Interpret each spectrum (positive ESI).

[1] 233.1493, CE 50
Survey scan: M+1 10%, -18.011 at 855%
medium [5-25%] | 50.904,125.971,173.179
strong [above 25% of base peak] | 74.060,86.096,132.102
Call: C10H21N2O4+; most likely C10H20N2O4 as [M+H]+. No structure assigned. Class: Carboxylic acids and derivatives. RT = 19.1 min.
Annotated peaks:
m/z 74.060 C3H8NO+ (C7H13NO3 lost)
m/z 86.096 C5H12N+ (C5H9NO4 lost)
m/z 132.102 C6H14NO2+ (C4H7NO2 lost)

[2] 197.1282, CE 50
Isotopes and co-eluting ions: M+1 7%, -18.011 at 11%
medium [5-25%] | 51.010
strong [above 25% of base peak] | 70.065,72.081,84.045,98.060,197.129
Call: Composition C10H17N2O2+; not identified further. RT = 19.1 min.
Annotated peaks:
m/z 51.010 C3HN+•
m/z 70.065 C4H8N+ (C6H9NO2 lost)
m/z 72.081 C4H10N+ (C6H7NO2 lost)
m/z 84.045 C4H6NO+ (C6H11NO lost)
m/z 98.060 C5H8NO+ (C5H9NO lost)
m/z 197.129 precursor

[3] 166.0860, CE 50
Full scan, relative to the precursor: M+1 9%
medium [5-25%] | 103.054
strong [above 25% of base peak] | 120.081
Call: Neutral formula C9H11NO2 ([M+H]+); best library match Phenylalanine, SMILES NC(Cc1ccccc1)C(=O)O. Compound class: Carboxylic acids and derivatives. RT = 19.1 min.
Annotated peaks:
m/z 103.054 C8H7+ (CH5NO2 lost)
m/z 120.081 C8H10N+ (CH2O2 lost)

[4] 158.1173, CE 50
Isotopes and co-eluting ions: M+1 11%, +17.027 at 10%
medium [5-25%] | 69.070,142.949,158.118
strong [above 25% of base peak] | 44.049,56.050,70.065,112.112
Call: C8H16NO2+; most likely C8H15NO2 as [M+H]+. No structure assigned. Class: Carboxylic acids and derivatives. RT = 19.1 min.
Annotated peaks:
m/z 44.049 C2H6N+ (C6H10O2 lost)
m/z 56.050 C3H6N+ (C5H10O2 lost)
m/z 69.070 C5H9+ (C3H7NO2 lost)
m/z 70.065 C4H8N+ (C4H8O2 lost)
m/z 112.112 C7H14N+ (CH2O2 lost)
m/z 158.118 precursor
Structure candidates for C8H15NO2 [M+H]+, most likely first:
0.19 2-(ethenylamino)-4-methylpentanoic acid, C=CNC(CC(C)C)C(=O)O
0.09 2-methyl-4-(2-methylpropyl)-1,3-oxazolidin-5-one, CC(C)CC1NC(C)OC1=O
0.06 2-(pentylideneamino)propanoic acid, CCCCC=NC(C)C(=O)O
0.05 C=CNC(C(=O)O)C(C)CC (in silico)
0.61 none of these

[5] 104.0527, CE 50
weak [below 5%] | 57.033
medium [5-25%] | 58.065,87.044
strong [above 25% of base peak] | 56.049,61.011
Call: Composition C4H10NS+; not identified further. Possibly formed in the source. RT = 19.1 min.
Annotated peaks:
m/z 56.049 C3H6N+ (CH4S lost)
m/z 58.065 C3H8N+ (CH2S lost)
m/z 61.011 C2H5S+ (C2H5N lost)

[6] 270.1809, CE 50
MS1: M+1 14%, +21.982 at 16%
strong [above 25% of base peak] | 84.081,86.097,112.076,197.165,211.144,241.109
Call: Ion formula probably C13H24N3O3+. RT = 19.1 min.
Annotated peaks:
m/z 84.081 C5H10N+ (C8H14N2O3 lost)
m/z 86.097 C5H12N+ (C8H12N2O3 lost)
m/z 112.076 C6H10NO+ (C7H14N2O2 lost)
m/z 197.165 C11H21N2O+ (C2H3NO2 lost)
m/z 211.144 C11H19N2O2+ (C2H5NO lost)

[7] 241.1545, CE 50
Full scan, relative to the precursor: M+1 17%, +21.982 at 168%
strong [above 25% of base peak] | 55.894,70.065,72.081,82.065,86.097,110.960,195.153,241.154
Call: Composition C12H21N2O3+; not identified further. Class: Carboxylic acids and derivatives. RT = 19.1 min.
Annotated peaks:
m/z 70.065 C4H8N+ (C8H13NO3 lost)
m/z 72.081 C4H10N+ (C8H11NO3 lost)
m/z 82.065 C5H8N+ (C7H13NO3 lost)
m/z 86.097 C5H12N+ (C7H9NO3 lost)
m/z 241.154 precursor

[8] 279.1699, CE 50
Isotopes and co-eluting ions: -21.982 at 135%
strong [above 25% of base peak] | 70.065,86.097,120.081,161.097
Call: C15H23N2O3+; most likely C15H22N2O3 as [M+H]+. No structure assigned. Class: Carboxylic acids and derivatives. RT = 19.1 min.
Annotated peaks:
m/z 70.065 C4H8N+
m/z 86.097 C5H12N+ (C10H11NO3 lost)
m/z 120.081 C8H10N+ (C7H13NO3 lost)
m/z 161.097 C11H13O+ (C4H10N2O2 lost)
Structure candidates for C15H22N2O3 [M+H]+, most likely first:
0.04 H-Leu-Phe-OH, CC(C)CC(N)C(=O)NC(Cc1ccccc1)C(=O)O
0.04 H-Ile-Phe, CCC(C)C(N)C(=O)NC(Cc1ccccc1)C(=O)O
0.04 Phenylalanylisoleucine, CCC(C)C(NC(=O)C(N)Cc1ccccc1)C(=O)O
0.04 H-Phe-Leu-OH, CC(C)CC(NC(=O)C(N)Cc1ccccc1)C(=O)O
0.84 none of these

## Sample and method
Organism or sample type: Escherichia coli
Instrument: Thermo Orbitrap Exploris 240
Time: 2 h
Material: culture supernatant
Strain: clinical isolate
Dose: 4x MIC
Study: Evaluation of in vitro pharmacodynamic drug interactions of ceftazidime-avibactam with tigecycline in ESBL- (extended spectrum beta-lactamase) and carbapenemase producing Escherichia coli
